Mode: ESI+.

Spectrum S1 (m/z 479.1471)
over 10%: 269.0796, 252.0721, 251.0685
Ion formula C28H24NaO6+; adduct and structure open. Likely class: Coumarins and derivatives. Estimated probability 0.99. Retention time: 0.3 min.
Annotated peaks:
  251.0685 C14H12NaO3+
  269.0796 C14H14NaO4+

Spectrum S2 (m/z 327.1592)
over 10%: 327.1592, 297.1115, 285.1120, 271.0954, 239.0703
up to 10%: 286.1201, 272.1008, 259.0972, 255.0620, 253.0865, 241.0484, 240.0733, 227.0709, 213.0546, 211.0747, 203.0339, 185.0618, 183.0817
Ion formula C20H23O4+; adduct and structure open. Estimated probability 1.00. Retention time: 0.4 min.
Annotated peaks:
  203.0339 C11H7O4+
  211.0747 C14H11O2+
  213.0546 C13H9O3+
  227.0709 C14H11O3+
  239.0703 C15H11O3+
  253.0865 C16H13O3+
  259.0972 C15H15O4+
  271.0954 C16H15O4+
  285.1120 C17H17O4+
  286.1201 C17H18O4+•
  297.1115 C18H17O4+
  327.1592 C20H23O4+ precursor

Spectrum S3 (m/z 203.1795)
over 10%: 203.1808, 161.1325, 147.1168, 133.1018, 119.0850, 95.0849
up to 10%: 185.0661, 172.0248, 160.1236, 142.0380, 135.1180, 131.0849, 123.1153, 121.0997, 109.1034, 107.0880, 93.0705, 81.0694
Ion formula C15H23+; adduct and structure open. Estimated probability 1.00. Retention time: 0.4 min.
Annotated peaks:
  81.0694 C6H9+
  93.0705 C7H9+
  95.0849 C7H11+
  119.0850 C9H11+
  131.0849 C10H11+
  133.1018 C10H13+
  135.1180 C10H15+
  147.1168 C11H15+
  161.1325 C12H17+
  203.1808 C15H23+ precursor

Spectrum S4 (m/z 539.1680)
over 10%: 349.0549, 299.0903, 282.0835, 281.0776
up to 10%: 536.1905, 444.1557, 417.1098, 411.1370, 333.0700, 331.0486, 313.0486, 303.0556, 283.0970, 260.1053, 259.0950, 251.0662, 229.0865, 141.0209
Ion formula C30H28NaO8+; adduct and structure open. Estimated probability 0.93. Retention time: 0.4 min.
Annotated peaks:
  229.0865 C14H13O3+
  259.0950 C13H16NaO4+
  281.0776 C15H14NaO4+
  417.1098 C26H18NaO4+

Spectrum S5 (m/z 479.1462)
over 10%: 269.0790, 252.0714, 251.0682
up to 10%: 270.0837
Ion formula C28H24NaO6+; adduct and structure open. Likely class: Coumarins and derivatives. Estimated probability 0.99. Retention time: 0.8 min.
Annotated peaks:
  251.0682 C14H12NaO3+
  269.0790 C14H14NaO4+

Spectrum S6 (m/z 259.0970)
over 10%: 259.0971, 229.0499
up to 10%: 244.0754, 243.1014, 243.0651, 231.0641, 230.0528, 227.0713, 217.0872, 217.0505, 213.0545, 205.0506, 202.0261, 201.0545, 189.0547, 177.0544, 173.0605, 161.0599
Ion C15H15O4+, likely [M+H]+ of C15H14O4; structure open. Likely class: Coumarins and derivatives. Estimated probability 0.90. Retention time: 0.9 min.
Annotated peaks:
  161.0599 C10H9O2+
  173.0605 C11H9O2+
  177.0544 C10H9O3+
  189.0547 C11H9O3+
  201.0545 C12H9O3+
  205.0506 C11H9O4+
  213.0545 C13H9O3+
  217.0505 C12H9O4+
  217.0872 C13H13O3+
  227.0713 C14H11O3+
  229.0499 C13H9O4+
  243.0651 C14H11O4+
  259.0971 C15H15O4+ precursor
Structure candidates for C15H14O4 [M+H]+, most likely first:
  Xanthoxyletin, COc1c2c(cc3oc(=O)ccc13)OC(C)(C)C=C2, p=0.24
  5-Methoxyseselin, COc1cc2c(c3oc(=O)ccc13)C=CC(C)(C)O2, p=0.07
  other, p=0.69

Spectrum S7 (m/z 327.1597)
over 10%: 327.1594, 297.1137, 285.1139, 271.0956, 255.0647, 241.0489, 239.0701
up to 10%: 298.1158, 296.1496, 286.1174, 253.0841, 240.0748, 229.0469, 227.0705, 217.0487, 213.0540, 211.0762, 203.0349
Ion C20H23O4+, likely [M+H]+ of C20H22O4; structure open. Estimated probability 0.98. Retention time: 0.9 min.
Annotated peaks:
  203.0349 C11H7O4+
  211.0762 C14H11O2+
  213.0540 C13H9O3+
  217.0487 C12H9O4+
  227.0705 C14H11O3+
  239.0701 C15H11O3+
  241.0489 C14H9O4+
  255.0647 C15H11O4+
  271.0956 C16H15O4+
  285.1139 C17H17O4+
  297.1137 C18H17O4+
  327.1594 C20H23O4+ precursor
Structure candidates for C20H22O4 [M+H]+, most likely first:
  Dentatin, C=CC(C)(C)c1c2c(c(OC)c3ccc(=O)oc13)C=CC(C)(C)O2, p=0.29
  C=CC(C)(C)c1c(OC)c2c(c3ccc(=O)oc13)OC(C)(C)C=C2, p=0.17
  other, p=0.54

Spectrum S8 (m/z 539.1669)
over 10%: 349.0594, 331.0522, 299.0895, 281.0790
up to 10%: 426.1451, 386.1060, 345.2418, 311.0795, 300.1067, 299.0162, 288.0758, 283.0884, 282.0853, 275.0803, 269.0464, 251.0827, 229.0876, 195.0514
Ion formula C30H28NaO8+; adduct and structure open. Estimated probability 0.94. Retention time: 1.0 min.
Annotated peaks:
  281.0790 C15H14NaO4+
  299.0895 C15H16NaO5+

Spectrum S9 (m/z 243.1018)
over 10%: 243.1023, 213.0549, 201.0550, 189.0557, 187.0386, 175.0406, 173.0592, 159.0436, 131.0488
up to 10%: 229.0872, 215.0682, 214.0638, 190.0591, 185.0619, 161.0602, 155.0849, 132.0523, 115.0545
Ion formula C15H15O3+; adduct and structure open. Likely class: Coumarins and derivatives. Estimated probability 1.00. Retention time: 1.4 min.
Annotated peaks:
  115.0545 C9H7+
  131.0488 C9H7O+
  155.0849 C12H11+
  159.0436 C10H7O2+
  161.0602 C10H9O2+
  173.0592 C11H9O2+
  187.0386 C11H7O3+
  189.0557 C11H9O3+
  201.0550 C12H9O3+
  213.0549 C13H9O3+
  229.0872 C14H13O3+
  243.1023 C15H15O3+ precursor

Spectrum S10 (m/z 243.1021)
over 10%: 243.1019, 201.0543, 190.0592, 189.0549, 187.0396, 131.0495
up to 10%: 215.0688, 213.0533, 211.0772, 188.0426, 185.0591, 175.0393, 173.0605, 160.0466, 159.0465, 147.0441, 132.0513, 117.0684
Ion formula C15H15O3+; adduct and structure open. Likely class: Coumarins and derivatives. Estimated probability 1.00. Retention time: 2.0 min.
Annotated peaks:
  131.0495 C9H7O+
  147.0441 C9H7O2+
  173.0605 C11H9O2+
  175.0393 C10H7O3+
  185.0591 C12H9O2+
  187.0396 C11H7O3+
  189.0549 C11H9O3+
  201.0543 C12H9O3+
  243.1019 C15H15O3+ precursor

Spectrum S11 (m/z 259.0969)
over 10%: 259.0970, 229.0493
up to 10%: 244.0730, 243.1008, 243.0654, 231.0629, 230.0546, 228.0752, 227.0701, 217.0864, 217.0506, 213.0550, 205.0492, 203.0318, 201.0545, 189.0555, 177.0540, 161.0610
Ion formula C15H15O4+; adduct and structure open. Likely class: Coumarins and derivatives. Estimated probability 1.00. Retention time: 2.0 min.
Annotated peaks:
  177.0540 C10H9O3+
  189.0555 C11H9O3+
  201.0545 C12H9O3+
  205.0492 C11H9O4+
  213.0550 C13H9O3+
  217.0506 C12H9O4+
  217.0864 C13H13O3+
  227.0701 C14H11O3+
  229.0493 C13H9O4+
  243.0654 C14H11O4+
  244.0730 C14H12O4+•
  259.0970 C15H15O4+ precursor

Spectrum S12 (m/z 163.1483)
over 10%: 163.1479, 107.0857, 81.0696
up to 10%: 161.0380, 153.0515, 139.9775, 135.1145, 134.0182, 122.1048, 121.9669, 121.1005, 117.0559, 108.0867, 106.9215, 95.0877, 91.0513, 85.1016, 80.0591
Ion formula C12H19+; adduct and structure open. Estimated probability 0.98. Retention time: 2.1 min.
Annotated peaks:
  81.0696 C6H9+
  85.1016 C6H13+
  107.0857 C8H11+
  121.1005 C9H13+
  163.1479 C12H19+ precursor

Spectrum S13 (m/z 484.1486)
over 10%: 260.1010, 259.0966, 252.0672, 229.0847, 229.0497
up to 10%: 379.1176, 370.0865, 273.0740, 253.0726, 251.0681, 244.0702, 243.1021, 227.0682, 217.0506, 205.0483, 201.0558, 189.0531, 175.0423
No annotation. Retention time: 2.4 min.

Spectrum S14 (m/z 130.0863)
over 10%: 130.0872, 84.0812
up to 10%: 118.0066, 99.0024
Ion C6H12NO2+, likely [M+H]+ of C6H11NO2; structure open. Likely class: Carboxylic acids and derivatives. Estimated probability 0.97. Retention time: 4.4 min.
Annotated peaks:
  84.0812 C5H10N+
  130.0872 C6H12NO2+ precursor
Structure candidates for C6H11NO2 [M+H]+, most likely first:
  cycloleucine, NC1(C(=O)O)CCCC1, p=0.09
  Pipecolic acid, O=C(O)C1CCCCN1, p=0.03
  other, p=0.88

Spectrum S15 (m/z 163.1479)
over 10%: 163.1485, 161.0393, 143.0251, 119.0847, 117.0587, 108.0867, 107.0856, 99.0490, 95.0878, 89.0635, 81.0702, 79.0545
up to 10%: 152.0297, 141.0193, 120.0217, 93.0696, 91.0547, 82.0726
Ion formula C12H19+; adduct and structure open. Estimated probability 0.94. Retention time: 5.5 min.
Annotated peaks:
  79.0545 C6H7+
  81.0702 C6H9+
  91.0547 C7H7+
  93.0696 C7H9+
  107.0856 C8H11+
  119.0847 C9H11+
  163.1485 C12H19+ precursor

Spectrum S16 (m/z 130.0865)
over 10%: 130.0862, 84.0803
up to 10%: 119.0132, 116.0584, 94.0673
Ion C6H12NO2+, likely [M+H]+ of C6H11NO2; structure open. Likely class: Carboxylic acids and derivatives. Estimated probability 0.90. Retention time: 8.7 min.
Annotated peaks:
  84.0803 C5H10N+
  130.0862 C6H12NO2+ precursor
Structure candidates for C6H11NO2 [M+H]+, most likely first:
  cycloleucine, NC1(C(=O)O)CCCC1, p=0.09
  Pipecolic acid, O=C(O)C1CCCCN1, p=0.03
  other, p=0.88

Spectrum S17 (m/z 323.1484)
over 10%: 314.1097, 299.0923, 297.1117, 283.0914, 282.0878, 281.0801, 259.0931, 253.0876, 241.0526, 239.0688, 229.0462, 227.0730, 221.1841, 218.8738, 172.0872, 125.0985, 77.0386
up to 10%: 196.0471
Unassigned. Retention time: 9.6 min.

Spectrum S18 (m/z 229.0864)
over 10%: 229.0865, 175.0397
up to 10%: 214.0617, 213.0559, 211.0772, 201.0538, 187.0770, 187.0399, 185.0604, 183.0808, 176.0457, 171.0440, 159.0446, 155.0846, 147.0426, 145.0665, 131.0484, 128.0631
Ion formula C14H13O3+; adduct and structure open. Estimated probability 1.00. Retention time: 12.6 min.
Annotated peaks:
  131.0484 C9H7O+
  159.0446 C10H7O2+
  171.0440 C11H7O2+
  175.0397 C10H7O3+
  183.0808 C13H11O+
  185.0604 C12H9O2+
  187.0399 C11H7O3+
  201.0538 C12H9O3+
  213.0559 C13H9O3+
  214.0617 C13H10O3+•
  229.0865 C14H13O3+ precursor

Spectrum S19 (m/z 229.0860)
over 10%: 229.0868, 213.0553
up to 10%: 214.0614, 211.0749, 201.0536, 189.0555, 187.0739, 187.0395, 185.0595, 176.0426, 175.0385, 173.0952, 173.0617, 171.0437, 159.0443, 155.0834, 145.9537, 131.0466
Ion C14H13O3+, likely [M+H]+ of C14H12O3; structure open. Estimated probability 0.94. Retention time: 13.6 min.
Annotated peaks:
  159.0443 C10H7O2+
  171.0437 C11H7O2+
  175.0385 C10H7O3+
  185.0595 C12H9O2+
  187.0395 C11H7O3+
  189.0555 C11H9O3+
  211.0749 C14H11O2+
  213.0553 C13H9O3+
  229.0868 C14H13O3+ precursor
Structure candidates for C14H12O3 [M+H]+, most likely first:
  Seselin, CC1(C)C=Cc2c(ccc3ccc(=O)oc23)O1, p=0.19
  Xanthyletin, CC1(C)C=Cc2cc3ccc(=O)oc3cc2O1, p=0.11
  other, p=0.70

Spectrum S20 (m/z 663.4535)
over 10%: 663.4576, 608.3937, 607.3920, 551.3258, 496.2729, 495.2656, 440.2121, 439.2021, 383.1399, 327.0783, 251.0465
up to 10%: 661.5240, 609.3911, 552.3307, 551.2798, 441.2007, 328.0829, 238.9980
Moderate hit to Tris(2,4-di-tert-butylphenyl)phosphate, CC(C)(C)c1ccc(OP(=O)(Oc2ccc(C(C)(C)C)cc2C(C)(C)C)Oc2ccc(C(C)(C)C)cc2C(C)(C)C)c(C(C)(C)C)c1; C42H63O4P as [M+H]+. The formula is firmer than the structure. Belongs to Organic phosphoric acids and derivatives. Retention time: 14.1 min.
Annotated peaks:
  327.0783 C18H16O4P+
  383.1399 C22H24O4P+
  439.2021 C26H32O4P+
  440.2121 C26H33O4P+•
  495.2656 C30H40O4P+
  496.2729 C30H41O4P+•
  607.3920 C38H56O4P+
  663.4576 C42H64O4P+ precursor

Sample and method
Mass spectrometer: maXis 4G
Run type: blank
Method: maXis 4G LC-MS
Study: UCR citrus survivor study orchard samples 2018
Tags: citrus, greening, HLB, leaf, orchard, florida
